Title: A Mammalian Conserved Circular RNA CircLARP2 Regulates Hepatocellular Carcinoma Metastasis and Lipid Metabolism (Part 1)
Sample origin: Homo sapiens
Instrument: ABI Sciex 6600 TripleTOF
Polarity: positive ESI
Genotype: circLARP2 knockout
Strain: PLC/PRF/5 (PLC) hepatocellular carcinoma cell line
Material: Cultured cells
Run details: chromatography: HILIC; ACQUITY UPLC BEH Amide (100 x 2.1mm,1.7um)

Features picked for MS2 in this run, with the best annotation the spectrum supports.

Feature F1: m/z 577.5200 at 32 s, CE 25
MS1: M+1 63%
strong (>30%): 577.5162 [C37H69O4+ (precursor)]
medium (5-30%): 81.0704 [C6H9+] 83.0860 [C6H11+] 85.1013 [C6H13+] 95.0861 [C7H11+] 97.1014 [C7H13+] 109.1012 [C8H13+] 121.1011 [C9H13+] 123.1165 [C9H15+] 265.2522 [C18H33O+]
C37H69O4+; most likely C37H70O5 as [M+H-H2O]+. No structure assigned.

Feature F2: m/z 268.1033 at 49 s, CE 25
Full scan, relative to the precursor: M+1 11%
strong (>30%): 136.0615 [C5H6N5+ (C5H8O4 lost)] 268.1034 [C10H14N5O4+ (precursor)]
The ion is C10H14N5O4+.
Structure candidates for C10H13N5O4 [M+H]+, most likely first: Adenosine, Nc1ncnc2c1ncn2C1OC(CO)C(O)C1O (0.27); 2-(6-aminopurin-9-yl)-5-methoxyoxolane-3,4-diol, COC1OC(n2cnc3c(N)ncnc32)C(O)C1O (0.05); 2-(hydroxymethyl)-5-(2-imino-1H-purin-9-yl)oxolane-3,4-diol, N=c1nc2c(c[nH]1)ncn2C1OC(CO)C(O)C1O (0.05); none of these (0.63)

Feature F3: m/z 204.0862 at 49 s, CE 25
strong (>30%): 85.0287 [C4H5O2+ (C4H9NO3 lost)] 145.0492 [C6H9O4+ (C2H5NO lost)]
weak (<5%): 144.1016
The ion is C8H14NO5+.

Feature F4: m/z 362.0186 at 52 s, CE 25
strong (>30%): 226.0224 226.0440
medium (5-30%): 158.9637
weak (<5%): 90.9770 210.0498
Unknown.

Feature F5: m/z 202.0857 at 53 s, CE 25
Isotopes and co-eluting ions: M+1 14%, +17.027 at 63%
strong (>30%): 160.0753 [C10H10NO+ (C2H2O lost)] 202.0859 [C12H12NO2+ (precursor)]
medium (5-30%): 170.0596 [C11H8NO+ (CH4O lost)]
The ion is C12H12NO2+.

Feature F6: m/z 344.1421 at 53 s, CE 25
strong (>30%): 252.0922 [C12H16N2O2S+•] 266.1647 [C17H20N3+ (CH2O2S lost)]
medium (5-30%): 208.0135 225.1383 [C15H17N2+ (C3H5NO2S lost)] 226.1457 251.0847 [C12H15N2O2S+ (C6H7N lost)] 252.1477 267.1725 311.1622 344.1426 [C18H22N3O2S+ (precursor)]
Best formula C18H21N3O2S as [M+H]+; not identified further.

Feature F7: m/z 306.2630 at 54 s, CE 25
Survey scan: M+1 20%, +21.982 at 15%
strong (>30%): 306.2630 [C16H36NO4+ (precursor)]
medium (5-30%): 200.2005 [C12H26NO+ (C4H10O3 lost)] 244.2267 [C14H30NO2+ (C2H6O2 lost)]
weak (<5%): 247.0146 288.2530 [C16H34NO3+ (H2O lost)]
C16H36NO4+; most likely C16H35NO4 as [M+H]+. No structure assigned.
Structure candidates for C16H35NO4 [M+H]+, most likely first: 2-[2-[2-(2-hydroxyethoxy)ethyl-octylamino]ethoxy]ethanol, CCCCCCCCN(CCOCCO)CCOCCO (0.26); OCCCCCCCCCCN(CCO)CCOCCO (in silico) (0.10); none of these (0.64)

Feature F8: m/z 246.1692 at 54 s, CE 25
strong (>30%): 85.0288 [C4H5O2+ (C8H19NO2 lost)] 187.0962 [C9H15O4+ (C3H9N lost)] 246.1694 [C12H24NO4+ (precursor)]
medium (5-30%): 88.0759 [C4H10NO+ (C8H14O3 lost)] 106.0864 [C4H12NO2+ (C8H12O2 lost)] 228.2316
The ion is C12H24NO4+.

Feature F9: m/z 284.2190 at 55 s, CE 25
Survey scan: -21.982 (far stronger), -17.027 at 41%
strong (>30%): 284.2190 [C14H31NNaO3+ (precursor)]
weak (<5%): 80.9480 86.0965 [C5H12N+ (C9H19NaO3 lost)] 89.0602 98.0602 [C5H8NO+ (C9H23NaO2 lost)] 133.0856 147.1014 [C7H15O3+ (C7H16NNa lost)] 226.0231 226.0449 267.1774
C14H31NNaO3+; most likely C14H31NO3 as [M+Na]+. No structure assigned. This ion alone may not settle the call.

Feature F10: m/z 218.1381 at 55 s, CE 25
strong (>30%): 85.0288 [C4H5O2+ (C6H15NO2 lost)] 200.2007 218.1391 [C10H20NO4+ (precursor)]
medium (5-30%): 88.0761 [C4H10NO+ (C6H10O3 lost)] 106.0863 [C4H12NO2+ (C6H8O2 lost)] 159.0649 [C7H11O4+ (C3H9N lost)]
The ion is C10H20NO4+.

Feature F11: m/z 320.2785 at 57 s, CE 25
strong (>30%): 320.2787 [C17H38NO4+ (precursor)]
medium (5-30%): 228.2318 [C14H30NO+ (C3H8O3 lost)]
weak (<5%): 122.9246 180.0034 302.2676
The ion is C17H38NO4+.
Structure candidates for C17H37NO4 [M+H]+, most likely first: 3-[2,3-dihydroxypropyl(undecyl)amino]propane-1,2-diol, CCCCCCCCCCCN(CC(O)CO)CC(O)CO (0.12); 5-(dodecylamino)pentane-1,2,3,4-tetrol, CCCCCCCCCCCCNCC(O)C(O)C(O)CO (0.04); none of these (0.84)

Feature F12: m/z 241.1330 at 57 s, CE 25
strong (>30%): 241.1324 [C15H17N2O+ (precursor)]
medium (5-30%): 213.1382 [C14H17N2+ (CO lost)]
weak (<5%): 81.0702 [C6H9+ (C9H8N2O lost)] 171.0913 [C11H11N2+ (C4H6O lost)] 182.0594 [C12H8NO+ (C3H9N lost)] 185.0831 199.0862 [C12H11N2O+ (C3H6 lost)] 207.1377 223.1680 224.1641
The ion is C15H17N2O+.

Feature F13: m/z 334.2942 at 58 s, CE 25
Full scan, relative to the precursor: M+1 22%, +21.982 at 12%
strong (>30%): 334.2941 [C18H40NO4+ (precursor)]
medium (5-30%): 272.2577 [C16H34NO2+ (C2H6O2 lost)]
weak (<5%): 228.2316 [C14H30NO+ (C4H10O3 lost)] 316.2849 [C18H38NO3+ (H2O lost)]
C18H40NO4+; most likely C18H39NO4 as [M+H]+. No structure assigned.
Structure candidates for C18H39NO4 [M+H]+, most likely first: 2-[2-[decyl-[2-(2-hydroxyethoxy)ethyl]amino]ethoxy]ethanol, CCCCCCCCCCN(CCOCCO)CCOCCO (0.45); OCCCCCCCCCCCCN(CCO)CCOCCO (in silico) (0.05); none of these (0.50)

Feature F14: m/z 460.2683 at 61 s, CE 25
strong (>30%): 119.0855 [C9H11+]
medium (5-30%): 135.0802 [C9H11O+] 281.1379 [C15H21O5+ (C11H17NO lost)] 415.2105 [C24H31O6+ (C2H7N lost)]
weak (<5%): 147.0650
The ion is best explained as C26H38NO6+.

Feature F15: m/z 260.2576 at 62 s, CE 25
strong (>30%): 260.2578 [C15H34NO2+ (precursor)]
weak (<5%): 88.0760 [C4H10NO+ (C11H24O lost)] 104.1073 [C5H14NO+ (C10H20O lost)] 106.0863 [C4H12NO2+ (C11H22 lost)] 167.9798 198.9735 242.2472 [C15H32NO+ (H2O lost)]
The ion is C15H34NO2+.
Structure candidates, most likely first: 2-[2-hydroxyethyl(undecyl)amino]ethanol, CCCCCCCCCCCN(CCO)CCO as [M+H]+ (in silico) (0.12); Methyl tetradecanoate, CCCCCCCCCCCCCC(=O)OC as [M+NH4]+ (0.03); none of these (0.85)

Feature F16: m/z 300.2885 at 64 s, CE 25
strong (>30%): 300.2890 [C18H38NO2+ (precursor)]
weak (<5%): 132.1018 [C6H14NO2+ (C12H24 lost)] 146.1172 [C7H16NO2+ (C11H22 lost)] 164.0290
The ion is C18H38NO2+.

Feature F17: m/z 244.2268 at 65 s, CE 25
strong (>30%): 226.2160 [C14H28NO+ (H2O lost)] 244.2269 [C14H30NO2+ (precursor)]
weak (<5%): 100.0759 184.1330 226.1803
The ion is C14H30NO2+.

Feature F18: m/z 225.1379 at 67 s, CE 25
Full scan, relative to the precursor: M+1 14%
strong (>30%): 225.1380 [C15H17N2+ (precursor)]
medium (5-30%): 183.0913 [C12H11N2+ (C3H6 lost)]
weak (<5%): 166.0648 [C12H8N+ (C3H9N lost)] 182.0837
C15H17N2+; most likely C15H16N2 as [M+H]+. No structure assigned.

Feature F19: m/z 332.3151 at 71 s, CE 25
strong (>30%): 332.3150 [C19H42NO3+ (precursor)]
medium (5-30%): 270.2785 [C17H36NO+ (C2H6O2 lost)]
weak (<5%): 88.0759 [C4H10NO+] 132.1020 [C6H14NO2+] 134.0190 135.0028 150.1121 [C6H16NO3+ (C13H26 lost)] 314.3049 [C19H40NO2+ (H2O lost)]
C19H42NO3+; most likely C19H41NO3 as [M+H]+. No structure assigned.
Structure candidates for C19H41NO3 [M+H]+, most likely first: CCCCCCCCCCCCCN(CCO)CCOCCO (in silico) (0.20); none of these (0.80)

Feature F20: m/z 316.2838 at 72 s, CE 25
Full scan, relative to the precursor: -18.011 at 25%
strong (>30%): 316.2841 [C18H38NO3+ (precursor)]
medium (5-30%): 87.0444 [C4H7O2+] 256.2629 [C16H34NO+ (C2H4O2 lost)]
weak (<5%): 91.0546 [C7H7+] 102.0916 180.0025 230.2472 [C14H32NO+ (C4H6O2 lost)] 232.9279 250.9367 298.2743 [C18H36NO2+ (H2O lost)]
The ion is C18H38NO3+.

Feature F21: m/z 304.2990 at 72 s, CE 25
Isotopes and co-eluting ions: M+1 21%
strong (>30%): 304.2994 [C21H38N+ (precursor)]
medium (5-30%): 91.0545 [C7H7+] 212.2368 [C14H30N+ (C7H8 lost)]
weak (<5%): 122.0811
The ion is C21H38N+. Likely class: Benzene and substituted derivatives.

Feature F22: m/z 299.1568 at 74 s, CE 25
strong (>30%): 91.0545 [C7H7+] 198.1274 [C14H16N+ (C4H7NS lost)] 299.1581 [C18H23N2S+ (precursor)]
medium (5-30%): 85.0285 106.0656 [C7H8N+ (C11H15NS lost)] 164.0292 181.1004 [C14H13+ (C4H10N2S lost)]
weak (<5%): 80.9482 90.9770 95.0860
The ion is C18H23N2S+.

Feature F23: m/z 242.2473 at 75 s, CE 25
strong (>30%): 88.0760 [C4H10NO+ (C11H22 lost)] 242.2472 [C15H32NO+ (precursor)]
medium (5-30%): 106.9507 159.9688
weak (<5%): 141.9583 185.9845 197.1896 [C13H25O+ (C2H7N lost)] 200.0701 212.2368 [C14H30N+ (CH2O lost)] 225.1842
The ion is C15H32NO+. May be an in-source fragment.

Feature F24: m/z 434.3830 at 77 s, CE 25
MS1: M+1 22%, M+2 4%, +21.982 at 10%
strong (>30%): 434.3828 [C24H52NO5+ (precursor)]
medium (5-30%): 328.3203 [C20H42NO2+ (C4H10O3 lost)] 372.3464 [C22H46NO3+ (C2H6O2 lost)]
weak (<5%): 284.2939
C24H52NO5+; most likely C24H51NO5 as [M+H]+. No structure assigned. Likely class: Organonitrogen compounds.
Structure candidates for C24H51NO5 [M+H]+, most likely first: CCCCCCCCCCCCCCN(CCOCCO)CCOCCOCCO (in silico) (0.21); none of these (0.79)

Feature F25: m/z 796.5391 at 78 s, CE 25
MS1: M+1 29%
strong (>30%): 89.0600 [C4H9O2+] 133.0856 [C6H13O3+] 177.1115 [C8H17O4+] 233.1898 [C16H25O+] 277.2159 [C18H29O2+]
medium (5-30%): 87.0444 [C4H7O2+] 131.0697 [C6H11O3+] 165.0908 [C10H13O2+] 779.5130 796.5414 [C40H78NO14+ (precursor)]
C40H78NO14+; most likely C40H74O14 as [M+NH4]+. No structure assigned.
Structure candidates for C40H74O14 [M+NH4]+, most likely first: Triton X-100.13, CC(C)(C)CC(C)(C)c1ccc(OCCOCCOCCOCCOCCOCCOCCOCCOCCOCCOCCOCCOCCO)cc1 (0.48); CCCCCCCCc1ccc(OCCOCCOCCOCCOCCOCCOCCOCCOCCOCCOCCOCCOCCO)cc1 (0.15); none of these (0.37)

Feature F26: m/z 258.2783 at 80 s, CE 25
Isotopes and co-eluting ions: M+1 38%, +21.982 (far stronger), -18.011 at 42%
strong (>30%): 258.2785 [C16H36NO+ (precursor)]
medium (5-30%): 104.1071 [C5H14NO+ (C11H22 lost)]
weak (<5%): 91.0545 181.9855 184.0727 198.1486 223.1681 230.2468 240.2691 [C16H34N+ (H2O lost)] 241.1787
The ion is C16H36NO+.

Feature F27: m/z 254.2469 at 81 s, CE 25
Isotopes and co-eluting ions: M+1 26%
strong (>30%): 254.2469 [C16H32NO+ (precursor)]
weak (<5%): 81.0702 [C6H9+ (C10H23NO lost)] 83.0859 [C6H11+ (C10H21NO lost)] 93.0702 [C7H9+ (C9H23NO lost)] 95.0857 [C7H11+ (C9H21NO lost)] 100.0759 [C5H10NO+ (C11H22 lost)] 109.1015 [C8H13+ (C8H19NO lost)] 121.1012 [C9H13+ (C7H19NO lost)] 224.2366 [C15H30N+ (CH2O lost)] 236.2368 [C16H30N+ (H2O lost)]
The ion is C16H32NO+. May be an in-source fragment.

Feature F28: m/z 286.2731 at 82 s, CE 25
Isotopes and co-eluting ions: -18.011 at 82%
strong (>30%): 268.2629 [C17H34NO+ (H2O lost)] 286.2728 [C17H36NO2+ (precursor)]
medium (5-30%): 251.2000 269.2106
C17H36NO2+; most likely C17H35NO2 as [M+H]+. No structure assigned.

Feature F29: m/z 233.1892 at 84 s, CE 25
strong (>30%): 233.1900 [C16H25O+ (precursor)]
medium (5-30%): 81.0704 [C6H9+ (C10H16O lost)] 95.0858 [C7H11+ (C9H14O lost)] 96.9221 100.0758 107.0856 [C8H11+ (C8H14O lost)] 121.1011 [C9H13+ (C7H12O lost)] 135.1167 [C10H15+ (C6H10O lost)] 149.1323 [C11H17+ (C5H8O lost)] 215.1789 [C16H23+ (H2O lost)]
The ion is C16H25O+.

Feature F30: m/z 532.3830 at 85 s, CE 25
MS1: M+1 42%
strong (>30%): 89.0600 133.0856 165.0907 [C10H13O2+] 177.1118 277.2157 [C18H29O2+] 403.2317 [C20H35O8+ (C8H19N lost)] 515.3569 [C28H51O8+ (NH3 lost)]
medium (5-30%): 209.1169 [C12H17O3+] 233.1895 [C16H25O+] 321.2422
The ion is C28H54NO8+.

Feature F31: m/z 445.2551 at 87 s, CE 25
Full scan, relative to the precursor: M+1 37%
strong (>30%): 445.2547 [C24H38NaO6+ (precursor)]
medium (5-30%): 301.1404 [C16H22NaO4+ (C8H16O2 lost)] 333.1299
weak (<5%): 167.1040 [C8H16NaO2+] 171.0049 185.1146 [C8H18NaO3+] 189.0154 [C8H6NaO4+] 315.1805 [C16H27O6+ (C8H11Na lost)] 316.1835
C24H38NaO6+; most likely C24H38O6 as [M+Na]+. No structure assigned.

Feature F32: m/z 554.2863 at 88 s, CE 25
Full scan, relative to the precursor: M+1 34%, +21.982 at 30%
strong (>30%): 413.2675
medium (5-30%): 91.0545 93.0701 103.0392 [C4H7O3+] 131.0850 [C10H11+]
weak (<5%): 79.0546 81.0702 [C6H9+] 95.0857 [C7H11+] 105.0700 [C8H9+] 119.0853 [C9H11+]
C28H37FN7O4+ fits the precursor and fragments; [M+H]+ of C28H36FN7O4. Structure not assigned.

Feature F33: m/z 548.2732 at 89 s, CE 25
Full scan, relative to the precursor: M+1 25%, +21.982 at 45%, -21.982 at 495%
strong (>30%): 505.2313 [C25H39NaO7P+ (C2H5N lost)]
medium (5-30%): 120.9660 184.0730 385.2727 407.2545 425.2656 487.2209 [C25H37NaO6P+ (C2H7NO lost)] 548.2732 [C27H44NNaO7P+ (precursor)]
weak (<5%): 164.0079 [C2H8NNaO4P+] 195.0027
The ion is C27H44NNaO7P+. Likely class: Glycerophospholipids.

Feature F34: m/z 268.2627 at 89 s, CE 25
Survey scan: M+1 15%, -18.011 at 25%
strong (>30%): 268.2627 [C17H34NO+ (precursor)]
medium (5-30%): 238.2523 [C16H32N+ (CH2O lost)] 250.2523 [C17H32N+ (H2O lost)]
weak (<5%): 81.0702 [C6H9+ (C11H25NO lost)] 83.0859 [C6H11+ (C11H23NO lost)] 95.0857 [C7H11+ (C10H23NO lost)] 121.1015 [C9H13+ (C8H21NO lost)] 135.1165 [C10H15+ (C7H19NO lost)] 251.1998 253.1696
The ion is C17H34NO+.

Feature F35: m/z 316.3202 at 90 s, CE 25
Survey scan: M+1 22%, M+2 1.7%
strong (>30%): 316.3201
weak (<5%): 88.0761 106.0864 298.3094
The ion is C19H42NO2+.

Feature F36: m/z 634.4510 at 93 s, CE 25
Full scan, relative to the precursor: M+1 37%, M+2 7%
strong (>30%): 89.0600 [C4H9O2+] 133.0857 [C6H13O3+] 177.1118 [C8H17O4+] 291.2312 [C19H31O2+]
medium (5-30%): 85.1015 [C6H13+] 87.0443 [C4H7O2+] 165.0908 [C10H13O2+] 247.2051 [C17H27O+] 617.4238 634.4526 [C33H64NO10+ (precursor)]
The ion is C33H64NO10+. Likely class: Phenol ethers.

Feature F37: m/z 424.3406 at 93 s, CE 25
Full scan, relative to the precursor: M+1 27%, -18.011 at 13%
strong (>30%): 85.0288 [C4H5O2+] 424.3408 [C25H46NO4+ (precursor)]
medium (5-30%): 90.9770 220.9337 288.9203 365.1923
weak (<5%): 83.0858 [C6H11+] 97.1014 [C7H13+] 144.1015 [C7H14NO2+] 281.1371
The ion is C25H46NO4+.

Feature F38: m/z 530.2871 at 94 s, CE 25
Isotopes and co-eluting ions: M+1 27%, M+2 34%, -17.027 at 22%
strong (>30%): 103.0391 [C4H7O3+] 133.1010 [C10H13+] 389.2670
medium (5-30%): 146.9812 149.0957 [C10H13O+] 157.0493 [C7H9O4+] 171.1013 [C9H15O3+] 189.1113 [C9H17O4+] 203.1795 [C15H23+] 471.2484
The ion is C26H45NO8P+.
